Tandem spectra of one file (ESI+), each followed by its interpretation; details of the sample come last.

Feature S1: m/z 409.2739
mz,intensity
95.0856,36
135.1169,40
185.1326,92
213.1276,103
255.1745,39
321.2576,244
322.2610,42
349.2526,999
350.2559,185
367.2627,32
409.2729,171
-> Composition C27H37O3+; not identified further. Eluted at 6.3 min.
Annotated peaks: 185.1326 = C14H17+ | 213.1276 = C15H17O+ | 321.2576 = C24H33+ loss of C3H4O3 | 349.2526 = C25H33O+ loss of C2H4O2 | 409.2729 = precursor

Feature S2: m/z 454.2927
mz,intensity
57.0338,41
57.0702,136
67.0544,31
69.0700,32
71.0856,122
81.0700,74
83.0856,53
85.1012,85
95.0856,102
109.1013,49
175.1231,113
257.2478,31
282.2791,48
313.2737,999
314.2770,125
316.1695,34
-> Fragments are those of a lysophosphatidylethanolamine. Mass fits LPE 16:0, C21H44NO7P, as [M+H]+. Eluted at 6.3 min.
Annotated peaks: 57.0338 = C3H5O+ | 57.0702 = C4H9+ | 71.0856 = C5H11+ | 81.0700 = C6H9+ | 83.0856 = C6H11+ | 85.1012 = C6H13+ | 95.0856 = C7H11+ | 109.1013 = C8H13+ | 282.2791 = C18H36NO+ | 313.2737 = C19H37O3+

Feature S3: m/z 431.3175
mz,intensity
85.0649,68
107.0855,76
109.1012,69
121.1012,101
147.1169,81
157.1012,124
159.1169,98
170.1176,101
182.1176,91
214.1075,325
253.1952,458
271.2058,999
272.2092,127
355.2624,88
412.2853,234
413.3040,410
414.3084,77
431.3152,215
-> Likely formula C27H42O4 ([M+H]+, ion C27H43O4+). Eluted at 6.3 min.
Annotated peaks: 85.0649 = C5H9O+ | 107.0855 = C8H11+ | 109.1012 = C8H13+ | 121.1012 = C9H13+ | 147.1169 = C11H15+ | 157.1012 = C12H13+ | 159.1169 = C12H15+ | 253.1952 = C19H25+ | 271.2058 = C19H27O+ | 355.2624 = C24H35O2+ loss of C3H8O2 | 413.3040 = C27H41O3+ loss of H2O | 431.3152 = precursor

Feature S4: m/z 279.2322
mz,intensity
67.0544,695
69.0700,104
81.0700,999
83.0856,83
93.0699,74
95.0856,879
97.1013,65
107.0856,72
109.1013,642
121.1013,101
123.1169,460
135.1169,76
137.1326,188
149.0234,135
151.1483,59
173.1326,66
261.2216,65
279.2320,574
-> Composition C18H31O2+; not identified further. Eluted at 6.3 min.
Annotated peaks: 67.0544 = C5H7+ | 69.0700 = C5H9+ | 81.0700 = C6H9+ | 83.0856 = C6H11+ | 93.0699 = C7H9+ | 95.0856 = C7H11+ | 97.1013 = C7H13+ | 107.0856 = C8H11+ | 109.1013 = C8H13+ | 121.1013 = C9H13+ | 123.1169 = C9H15+ | 135.1169 = C10H15+ | 137.1326 = C10H17+ | 151.1483 = C11H19+ | 261.2216 = C18H29O+ loss of H2O | 279.2320 = precursor

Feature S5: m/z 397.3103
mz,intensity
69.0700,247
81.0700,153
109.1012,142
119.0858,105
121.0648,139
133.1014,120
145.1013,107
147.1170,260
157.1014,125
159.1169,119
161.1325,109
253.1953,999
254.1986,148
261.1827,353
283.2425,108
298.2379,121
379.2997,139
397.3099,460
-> Composition C27H41O2+; not identified further. Eluted at 6.3 min.
Chance of each structure: diosgenin, CC1CCC2(OC1)OC1CC3C4CC=C5CC(O)CCC5(C)C4CCC3(C)C1C2C as [M+H-H2O]+, p=0.08 | CC1CCC2(OC1)OC1CC3C4CC=C5CC=CCC5(C)C4CCC3(C)C1C2C as [M+H]+ (in silico), p=0.03 | Pseudodiosgenin, CC1=C(CCC(C)CO)OC2CC3C4CC=C5CC(O)CCC5(C)C4CCC3(C)C12 as [M+H-H2O]+, p=0.03 | other, p=0.86
Annotated peaks: 69.0700 = C5H9+ | 81.0700 = C6H9+ | 109.1012 = C8H13+ | 119.0858 = C9H11+ | 121.0648 = C8H9O+ | 133.1014 = C10H13+ | 145.1013 = C11H13+ | 147.1170 = C11H15+ | 157.1014 = C12H13+ | 159.1169 = C12H15+ | 161.1325 = C12H17+ | 253.1953 = C19H25+ | 283.2425 = C21H31+ | 379.2997 = C27H39O+ loss of H2O | 397.3099 = precursor

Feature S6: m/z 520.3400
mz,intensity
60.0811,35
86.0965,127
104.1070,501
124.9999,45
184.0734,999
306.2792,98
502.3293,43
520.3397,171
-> LPC 18:2, C26H50NO7P, [M+H]+; lysophosphatidylcholine by its class-specific fragments. Eluted at 6.3 min.
Annotated peaks: 86.0965 = C5H12N+ | 104.1070 = C5H14NO+ | 124.9999 = C2H6O4P+ | 184.0734 = C5H15NO4P+ | 306.2792 = C20H36NO+ | 502.3293 = C26H49NO6P+ loss of H2O | 520.3397 = precursor

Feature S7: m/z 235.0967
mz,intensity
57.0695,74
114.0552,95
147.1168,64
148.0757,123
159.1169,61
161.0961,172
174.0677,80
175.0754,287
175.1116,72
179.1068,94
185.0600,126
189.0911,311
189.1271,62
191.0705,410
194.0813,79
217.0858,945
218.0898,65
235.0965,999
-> Likely formula C13H14O4 ([M+H]+, ion C13H15O4+). Eluted at 6.3 min.
Annotated peaks: 57.0695 = C4H9+ | 147.1168 = C11H15+ loss of C2O4 | 161.0961 = C11H13O+ loss of C2H2O3 | 175.0754 = C11H11O2+ loss of C2H4O2 | 179.1068 = C11H15O2+ loss of C2O2 | 185.0600 = C12H9O2+ loss of CH6O2 | 189.0911 = C12H13O2+ loss of CH2O2 | 191.0705 = C11H11O3+ loss of C2H4O | 217.0858 = C13H13O3+ loss of H2O | 235.0965 = precursor

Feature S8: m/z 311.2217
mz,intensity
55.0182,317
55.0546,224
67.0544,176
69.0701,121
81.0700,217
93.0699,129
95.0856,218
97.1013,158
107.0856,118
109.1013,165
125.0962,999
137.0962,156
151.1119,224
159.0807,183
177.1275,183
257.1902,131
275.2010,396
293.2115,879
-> Composition C18H31O4+; not identified further. Eluted at 6.4 min.
Annotated peaks: 55.0182 = C3H3O+ | 55.0546 = C4H7+ | 67.0544 = C5H7+ | 69.0701 = C5H9+ | 81.0700 = C6H9+ | 93.0699 = C7H9+ | 95.0856 = C7H11+ | 97.1013 = C7H13+ | 107.0856 = C8H11+ | 109.1013 = C8H13+ | 125.0962 = C8H13O+ | 137.0962 = C9H13O+ | 151.1119 = C10H15O+ | 159.0807 = C11H11O+ | 177.1275 = C12H17O+ | 257.1902 = C18H25O+ loss of 3 H2O | 275.2010 = C18H27O2+ loss of 2 H2O | 293.2115 = C18H29O3+ loss of H2O

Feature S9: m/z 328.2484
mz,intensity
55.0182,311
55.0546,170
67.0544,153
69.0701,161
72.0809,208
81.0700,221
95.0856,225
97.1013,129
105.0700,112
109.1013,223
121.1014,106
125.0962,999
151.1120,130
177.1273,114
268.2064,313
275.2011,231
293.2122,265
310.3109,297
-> Composition C18H34NO4+; not identified further. Eluted at 6.4 min.
Annotated peaks: 55.0182 = C3H3O+ | 55.0546 = C4H7+ | 67.0544 = C5H7+ | 69.0701 = C5H9+ | 81.0700 = C6H9+ | 95.0856 = C7H11+ | 97.1013 = C7H13+ | 105.0700 = C8H9+ | 109.1013 = C8H13+ | 121.1014 = C9H13+ | 125.0962 = C8H13O+ | 151.1120 = C10H15O+ | 177.1273 = C12H17O+ | 275.2011 = C18H27O2+ loss of 2 H2O + NH3 | 293.2122 = C18H29O3+ loss of H2O + NH3

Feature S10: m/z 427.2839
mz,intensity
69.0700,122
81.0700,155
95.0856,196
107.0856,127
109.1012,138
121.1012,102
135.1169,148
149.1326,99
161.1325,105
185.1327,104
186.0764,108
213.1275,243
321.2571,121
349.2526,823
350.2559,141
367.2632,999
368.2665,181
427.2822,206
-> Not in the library, but it fragments like 1-Naphthalenepentanoic acid, decahydro-5-(methoxycarbonyl)-beta,5,8a-trimethyl-2-methylene- (C=C1CCC2C(C)(C(=O)OC)CCCC2(C)C1CCC(C)CC(=O)O) offset by +76.0313 = +C6H4. Ion C27H39O4+, neutral C27H38O4. Treat the relationship as a lead only. Eluted at 6.4 min.
Annotated peaks: 81.0700 = C6H9+ | 95.0856 = C7H11+ | 107.0856 = C8H11+ | 109.1012 = C8H13+ | 121.1012 = C9H13+ | 135.1169 = C10H15+ | 149.1326 = C11H17+ | 161.1325 = C12H17+ | 185.1327 = C14H17+ | 321.2571 = C24H33+ | 349.2526 = C25H33O+ loss of C2H6O3 | 367.2632 = C25H35O2+ loss of C2H4O2 | 427.2822 = precursor

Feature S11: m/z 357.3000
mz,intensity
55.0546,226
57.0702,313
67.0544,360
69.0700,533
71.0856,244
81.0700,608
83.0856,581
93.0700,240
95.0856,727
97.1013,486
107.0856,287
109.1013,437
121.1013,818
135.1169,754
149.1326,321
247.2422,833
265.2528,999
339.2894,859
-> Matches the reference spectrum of MG 18:1: C21H40O4, ion [M+H]+. Eluted at 6.4 min.
Annotated peaks: 55.0546 = C4H7+ | 57.0702 = C4H9+ | 67.0544 = C5H7+ | 69.0700 = C5H9+ | 71.0856 = C5H11+ | 81.0700 = C6H9+ | 83.0856 = C6H11+ | 93.0700 = C7H9+ | 95.0856 = C7H11+ | 97.1013 = C7H13+ | 107.0856 = C8H11+ | 109.1013 = C8H13+ | 121.1013 = C9H13+ | 135.1169 = C10H15+ | 149.1326 = C11H17+ | 247.2422 = C18H31+ | 265.2528 = C18H33O+ loss of C3H8O3 | 339.2894 = C21H39O3+ loss of H2O

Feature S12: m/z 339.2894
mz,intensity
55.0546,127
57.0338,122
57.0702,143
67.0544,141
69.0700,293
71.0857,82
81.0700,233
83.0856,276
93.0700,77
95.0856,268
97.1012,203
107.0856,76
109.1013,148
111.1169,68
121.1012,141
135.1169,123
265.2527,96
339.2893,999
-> Composition C21H39O3+; not identified further. Eluted at 6.4 min.
Annotated peaks: 55.0546 = C4H7+ | 57.0338 = C3H5O+ | 57.0702 = C4H9+ | 67.0544 = C5H7+ | 69.0700 = C5H9+ | 71.0857 = C5H11+ | 81.0700 = C6H9+ | 83.0856 = C6H11+ | 93.0700 = C7H9+ | 95.0856 = C7H11+ | 97.1012 = C7H13+ | 107.0856 = C8H11+ | 109.1013 = C8H13+ | 111.1169 = C8H15+ | 121.1012 = C9H13+ | 135.1169 = C10H15+ | 265.2527 = C18H33O+ loss of C3H6O2 | 339.2893 = precursor

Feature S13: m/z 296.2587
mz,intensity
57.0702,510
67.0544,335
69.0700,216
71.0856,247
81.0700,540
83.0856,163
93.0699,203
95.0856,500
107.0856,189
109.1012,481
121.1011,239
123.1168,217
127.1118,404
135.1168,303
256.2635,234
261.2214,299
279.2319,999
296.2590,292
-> Composition C18H34NO2+; not identified further. Eluted at 6.4 min.
Annotated peaks: 57.0702 = C4H9+ | 67.0544 = C5H7+ | 69.0700 = C5H9+ | 71.0856 = C5H11+ | 81.0700 = C6H9+ | 83.0856 = C6H11+ | 93.0699 = C7H9+ | 95.0856 = C7H11+ | 107.0856 = C8H11+ | 109.1012 = C8H13+ | 121.1011 = C9H13+ | 123.1168 = C9H15+ | 127.1118 = C8H15O+ | 135.1168 = C10H15+ | 261.2214 = C18H29O+ loss of H2O + NH3 | 279.2319 = C18H31O2+ loss of NH3 | 296.2590 = precursor

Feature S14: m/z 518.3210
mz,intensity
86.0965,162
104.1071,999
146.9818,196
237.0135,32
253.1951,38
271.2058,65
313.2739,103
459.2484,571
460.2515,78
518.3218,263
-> Lipid LPC 16:0 (C24H50NO7P, [M+Na]+), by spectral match. Eluted at 6.4 min.
Annotated peaks: 86.0965 = C5H12N+ | 104.1071 = C5H14NO+ | 146.9818 = C2H5NaO4P+ | 313.2739 = C19H37O3+ | 459.2484 = C21H41NaO7P+ loss of C3H9N | 518.3218 = precursor

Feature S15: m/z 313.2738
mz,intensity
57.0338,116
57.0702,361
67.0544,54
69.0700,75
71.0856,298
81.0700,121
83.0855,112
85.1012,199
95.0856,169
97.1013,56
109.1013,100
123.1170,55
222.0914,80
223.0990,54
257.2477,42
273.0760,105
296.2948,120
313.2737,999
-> Composition C19H37O3+; not identified further. Eluted at 6.4 min.
Annotated peaks: 57.0338 = C3H5O+ | 57.0702 = C4H9+ | 67.0544 = C5H7+ | 69.0700 = C5H9+ | 71.0856 = C5H11+ | 81.0700 = C6H9+ | 83.0855 = C6H11+ | 85.1012 = C6H13+ | 95.0856 = C7H11+ | 97.1013 = C7H13+ | 109.1013 = C8H13+ | 123.1170 = C9H15+ | 257.2477 = C16H33O2+ loss of C3H4O | 313.2737 = precursor

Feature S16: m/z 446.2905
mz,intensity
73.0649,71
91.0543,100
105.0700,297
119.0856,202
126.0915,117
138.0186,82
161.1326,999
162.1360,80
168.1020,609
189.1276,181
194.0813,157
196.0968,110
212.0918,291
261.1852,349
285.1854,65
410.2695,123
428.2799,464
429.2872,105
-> Composition C26H40NO5+; not identified further. Eluted at 6.4 min.
Annotated peaks: 73.0649 = C4H9O+ | 91.0543 = C7H7+ | 105.0700 = C8H9+ | 119.0856 = C9H11+ | 126.0915 = C7H12NO+ | 138.0186 = C6H4NO3+ | 161.1326 = C12H17+ | 168.1020 = C9H14NO2+ | 189.1276 = C13H17O+ | 194.0813 = C10H12NO3+ | 196.0968 = C10H14NO3+ | 212.0918 = C10H14NO4+ | 261.1852 = C17H25O2+ | 285.1854 = C19H25O2+ | 410.2695 = C26H36NO3+ loss of 2 H2O | 428.2799 = C26H38NO4+ loss of H2O | 429.2872 = C26H39NO4+•

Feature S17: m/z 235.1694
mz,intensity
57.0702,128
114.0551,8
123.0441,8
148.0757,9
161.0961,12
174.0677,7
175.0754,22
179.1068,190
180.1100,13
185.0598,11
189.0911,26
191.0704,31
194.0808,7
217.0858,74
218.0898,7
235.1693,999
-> Likely formula C15H22O2 ([M+H]+, ion C15H23O2+). Eluted at 6.4 min.
Chance of each structure for C15H22O2 [M+H]+: 3,5-Ditert-butyl-4-hydroxybenzaldehyde, CC(C)(C)c1cc(C=O)cc(C(C)(C)C)c1O, p=0.38 | 3,5-Di-tert-butylsalicylaldehyde, CC(C)(C)c1cc(C=O)c(O)c(C(C)(C)C)c1, p=0.19 | 3,5-Di-tert-butylbenzoic acid, CC(C)(C)c1cc(C(=O)O)cc(C(C)(C)C)c1, p=0.04 | other, p=0.39
Annotated peaks: 57.0702 = C4H9+ | 123.0441 = C7H7O2+ | 161.0961 = C11H13O+ loss of C4H10O | 179.1068 = C11H15O2+ loss of C4H8 | 235.1693 = precursor

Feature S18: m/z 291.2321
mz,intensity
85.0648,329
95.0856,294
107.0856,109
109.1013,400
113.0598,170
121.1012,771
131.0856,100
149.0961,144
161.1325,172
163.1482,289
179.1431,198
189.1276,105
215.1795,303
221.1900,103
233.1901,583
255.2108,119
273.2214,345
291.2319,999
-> Likely formula C19H30O2 ([M+H]+, ion C19H31O2+). Eluted at 6.5 min.
Chance of each structure for C19H30O2 [M+H]+: CC(=O)CCC1C(=O)CCC2C1CCC1(C)CCCCC21, p=0.08 | CC(=O)CCC1C(=O)CCC2C1CCC1CCCCC12C, p=0.04 | other, p=0.88
Annotated peaks: 85.0648 = C5H9O+ | 95.0856 = C7H11+ | 107.0856 = C8H11+ | 109.1013 = C8H13+ | 113.0598 = C6H9O2+ | 121.1012 = C9H13+ | 131.0856 = C10H11+ | 149.0961 = C10H13O+ | 161.1325 = C12H17+ | 163.1482 = C12H19+ | 179.1431 = C12H19O+ | 189.1276 = C13H17O+ | 215.1795 = C16H23+ loss of C3H8O2 | 221.1900 = C15H25O+ loss of C4H6O | 233.1901 = C16H25O+ loss of C3H6O | 255.2108 = C19H27+ loss of 2 H2O | 273.2214 = C19H29O+ loss of H2O | 291.2319 = precursor

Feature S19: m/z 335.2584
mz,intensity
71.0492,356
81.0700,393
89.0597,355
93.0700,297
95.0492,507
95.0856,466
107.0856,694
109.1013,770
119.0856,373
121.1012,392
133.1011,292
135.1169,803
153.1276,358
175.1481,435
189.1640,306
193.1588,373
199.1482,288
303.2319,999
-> Composition C21H35O3+; not identified further. Eluted at 6.5 min.
Annotated peaks: 71.0492 = C4H7O+ | 81.0700 = C6H9+ | 93.0700 = C7H9+ | 95.0492 = C6H7O+ | 95.0856 = C7H11+ | 107.0856 = C8H11+ | 109.1013 = C8H13+ | 119.0856 = C9H11+ | 121.1012 = C9H13+ | 133.1011 = C10H13+ | 135.1169 = C10H15+ | 153.1276 = C10H17O+ | 175.1481 = C13H19+ | 189.1640 = C14H21+ | 193.1588 = C13H21O+ | 303.2319 = C20H31O2+ loss of CH4O

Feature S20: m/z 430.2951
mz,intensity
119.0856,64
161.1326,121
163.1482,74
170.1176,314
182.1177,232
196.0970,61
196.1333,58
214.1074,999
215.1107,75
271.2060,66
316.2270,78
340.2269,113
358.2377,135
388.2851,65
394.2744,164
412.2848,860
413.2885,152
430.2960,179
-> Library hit: Cn1c(O)c(C(=O)C2C3C(C)CC(C)CC3C=CC2C2(C)OC2C)c(O)c1C(C)CC; C26H39NO4; [M+H]+. Eluted at 6.5 min.
Annotated peaks: 119.0856 = C9H11+ | 161.1326 = C12H17+ | 163.1482 = C12H19+ | 170.1176 = C9H16NO2+ (piece *c1c(O)c(C(C)CC)n(C)c1O) | 182.1177 = C10H16NO2+ | 196.0970 = C10H14NO3+ (piece *C(=O)c1c(O)c(C(C)CC)n(C)c1O) | 196.1333 = C11H18NO2+ | 214.1074 = C10H16NO4+ | 316.2270 = C20H30NO2+ | 340.2269 = C22H30NO2+ loss of C4H10O2 | 358.2377 = C22H32NO3+ (piece *C1C=CC2CC(C)CC(C)C2C1C(=O)c1c(O)c(C(C)CC)n(C)c1O) | 388.2851 = C24H38NO3+ loss of C2H2O | 394.2744 = C26H36NO2+ loss of 2 H2O | 412.2848 = C26H38NO3+ loss of H2O | 430.2960 = precursor

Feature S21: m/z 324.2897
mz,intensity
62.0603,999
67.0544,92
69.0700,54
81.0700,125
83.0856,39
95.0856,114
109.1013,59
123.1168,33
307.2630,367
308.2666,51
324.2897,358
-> Lipid NAE 18:2 (C20H37NO2, [M+H]+); chains and positions are not fixed. Eluted at 6.5 min.
Annotated peaks: 62.0603 = C2H8NO+ | 67.0544 = C5H7+ | 69.0700 = C5H9+ | 81.0700 = C6H9+ | 95.0856 = C7H11+ | 109.1013 = C8H13+ | 307.2630 = C20H35O2+ loss of NH3 | 324.2897 = precursor

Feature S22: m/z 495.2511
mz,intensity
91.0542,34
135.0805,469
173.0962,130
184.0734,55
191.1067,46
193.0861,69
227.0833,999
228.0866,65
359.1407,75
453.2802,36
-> Likely formula C27H39ClO6 ([M+H]+, ion C27H40ClO6+). Likely class: Benzene and substituted derivatives. Eluted at 6.6 min.
Chance of each structure for C27H39ClO6 [M+H]+: CCCCOCCOCC(O)COc1ccc(C(C)(C)c2ccc(OCC(O)CCl)cc2)cc1 (in silico), p=0.22 | other, p=0.78
Annotated peaks: 135.0805 = C9H11O+ | 173.0962 = C12H13O+ | 191.1067 = C12H15O2+ | 193.0861 = C11H13O3+ | 227.0833 = C12H16ClO2+

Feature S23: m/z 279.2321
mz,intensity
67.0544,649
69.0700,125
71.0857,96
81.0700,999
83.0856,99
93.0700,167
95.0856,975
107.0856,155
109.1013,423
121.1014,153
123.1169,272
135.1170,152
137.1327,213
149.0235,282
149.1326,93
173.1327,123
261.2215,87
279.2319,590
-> Composition C18H31O2+; not identified further. Eluted at 6.7 min.
Annotated peaks: 67.0544 = C5H7+ | 69.0700 = C5H9+ | 71.0857 = C5H11+ | 81.0700 = C6H9+ | 83.0856 = C6H11+ | 93.0700 = C7H9+ | 95.0856 = C7H11+ | 107.0856 = C8H11+ | 109.1013 = C8H13+ | 121.1014 = C9H13+ | 123.1169 = C9H15+ | 135.1170 = C10H15+ | 137.1327 = C10H17+ | 149.1326 = C11H17+ | 261.2215 = C18H29O+ loss of H2O | 279.2319 = precursor

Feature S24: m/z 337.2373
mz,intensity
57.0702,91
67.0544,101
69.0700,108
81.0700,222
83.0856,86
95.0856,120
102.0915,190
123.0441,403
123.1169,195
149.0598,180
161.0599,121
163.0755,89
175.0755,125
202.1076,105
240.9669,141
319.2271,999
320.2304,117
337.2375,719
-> Composition C20H33O4+; not identified further. Eluted at 6.7 min.
Annotated peaks: 57.0702 = C4H9+ | 67.0544 = C5H7+ | 69.0700 = C5H9+ | 81.0700 = C6H9+ | 83.0856 = C6H11+ | 95.0856 = C7H11+ | 123.0441 = C7H7O2+ | 123.1169 = C9H15+ | 149.0598 = C9H9O2+ | 161.0599 = C10H9O2+ | 163.0755 = C10H11O2+ | 175.0755 = C11H11O2+ | 319.2271 = C20H31O3+ loss of H2O | 337.2375 = precursor

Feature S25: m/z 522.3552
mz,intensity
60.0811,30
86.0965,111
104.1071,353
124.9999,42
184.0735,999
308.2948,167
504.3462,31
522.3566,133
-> Fragments are those of a lysophosphatidylcholine. Mass fits LPC 18:1, C26H52NO7P, as [M+H]+. Eluted at 6.7 min.
Annotated peaks: 86.0965 = C5H12N+ | 104.1071 = C5H14NO+ | 124.9999 = C2H6O4P+ | 184.0735 = C5H15NO4P+ | 308.2948 = C20H38NO+ | 522.3566 = precursor

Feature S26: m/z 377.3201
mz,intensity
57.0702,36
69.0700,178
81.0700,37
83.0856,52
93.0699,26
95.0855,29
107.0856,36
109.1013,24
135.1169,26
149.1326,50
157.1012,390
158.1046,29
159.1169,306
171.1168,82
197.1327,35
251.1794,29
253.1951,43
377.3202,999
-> Composition C28H41+; not identified further. Eluted at 6.7 min.
Chance of each structure for C28H44O2 [M+H-2H2O]+: CC1=C(C=CC2=CCCC3(C)C2CCC3C(C)C=CC(C)C(C)C)CC(O)CC1O, p=0.06 | CC(C)C(C)C=CC(C)C1CCC2C3=C(CCC21C)C1(C)CCC(O)CC1(O)C=C3 (in silico), p=0.05 | other, p=0.89
Annotated peaks: 57.0702 = C4H9+ | 69.0700 = C5H9+ | 81.0700 = C6H9+ | 83.0856 = C6H11+ | 93.0699 = C7H9+ | 95.0855 = C7H11+ | 107.0856 = C8H11+ | 109.1013 = C8H13+ | 135.1169 = C10H15+ | 149.1326 = C11H17+ | 157.1012 = C12H13+ | 159.1169 = C12H15+ | 171.1168 = C13H15+ | 197.1327 = C15H17+ | 251.1794 = C19H23+ | 253.1951 = C19H25+ | 377.3202 = precursor

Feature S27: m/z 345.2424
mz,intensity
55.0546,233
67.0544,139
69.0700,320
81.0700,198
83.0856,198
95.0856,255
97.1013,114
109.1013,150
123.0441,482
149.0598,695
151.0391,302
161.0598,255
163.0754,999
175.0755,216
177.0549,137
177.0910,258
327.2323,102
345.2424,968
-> Ion formula probably C22H33O3+. Eluted at 6.8 min.
Annotated peaks: 55.0546 = C4H7+ | 67.0544 = C5H7+ | 69.0700 = C5H9+ | 81.0700 = C6H9+ | 83.0856 = C6H11+ | 95.0856 = C7H11+ | 97.1013 = C7H13+ | 109.1013 = C8H13+ | 123.0441 = C7H7O2+ | 149.0598 = C9H9O2+ | 151.0391 = C8H7O3+ | 161.0598 = C10H9O2+ | 163.0754 = C10H11O2+ | 175.0755 = C11H11O2+ | 177.0549 = C10H9O3+ | 177.0910 = C11H13O2+ | 327.2323 = C22H31O2+ loss of H2O | 345.2424 = precursor

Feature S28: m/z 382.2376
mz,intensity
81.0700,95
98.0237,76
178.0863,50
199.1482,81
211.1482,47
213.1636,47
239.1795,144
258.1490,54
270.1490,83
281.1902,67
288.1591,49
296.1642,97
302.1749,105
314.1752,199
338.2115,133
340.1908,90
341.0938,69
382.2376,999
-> Composition C24H32NO3+; not identified further. Eluted at 6.8 min.
Annotated peaks: 81.0700 = C6H9+ | 98.0237 = C4H4NO2+ | 178.0863 = C10H12NO2+ | 199.1482 = C15H19+ | 211.1482 = C16H19+ | 213.1636 = C16H21+ | 239.1795 = C18H23+ | 258.1490 = C16H20NO2+ | 270.1490 = C17H20NO2+ | 281.1902 = C20H25O+ | 288.1591 = C17H22NO3+ loss of C7H10 | 296.1642 = C19H22NO2+ loss of C5H10O | 302.1749 = C18H24NO3+ loss of C6H8 | 314.1752 = C19H24NO3+ loss of C5H8 | 338.2115 = C22H28NO2+ loss of C2H4O | 340.1908 = C21H26NO3+ loss of C3H6 | 382.2376 = precursor

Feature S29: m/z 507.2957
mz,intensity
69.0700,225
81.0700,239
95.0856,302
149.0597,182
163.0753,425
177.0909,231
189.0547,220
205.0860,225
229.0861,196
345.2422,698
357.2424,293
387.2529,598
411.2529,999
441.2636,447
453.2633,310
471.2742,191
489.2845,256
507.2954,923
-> Composition C28H43O8+; not identified further. Eluted at 6.8 min.
Annotated peaks: 69.0700 = C5H9+ | 81.0700 = C6H9+ | 95.0856 = C7H11+ | 149.0597 = C9H9O2+ | 163.0753 = C10H11O2+ | 177.0909 = C11H13O2+ | 189.0547 = C11H9O3+ | 205.0860 = C12H13O3+ | 229.0861 = C14H13O3+ | 345.2422 = C22H33O3+ | 357.2424 = C23H33O3+ | 387.2529 = C24H35O4+ | 411.2529 = C26H35O4+ loss of C2H8O4 | 441.2636 = C27H37O5+ loss of CH6O3 | 453.2633 = C28H37O5+ loss of 3 H2O | 471.2742 = C28H39O6+ loss of 2 H2O | 489.2845 = C28H41O7+ loss of H2O | 507.2954 = precursor

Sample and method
Species: Alternaria
MS platform: Q Exactive
Study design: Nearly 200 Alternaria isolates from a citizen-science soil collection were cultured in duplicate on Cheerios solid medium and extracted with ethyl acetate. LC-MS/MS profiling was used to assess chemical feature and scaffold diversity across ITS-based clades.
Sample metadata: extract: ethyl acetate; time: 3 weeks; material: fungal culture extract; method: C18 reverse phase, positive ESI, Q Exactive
Study: Chemical and Genetic Fungal Diversity
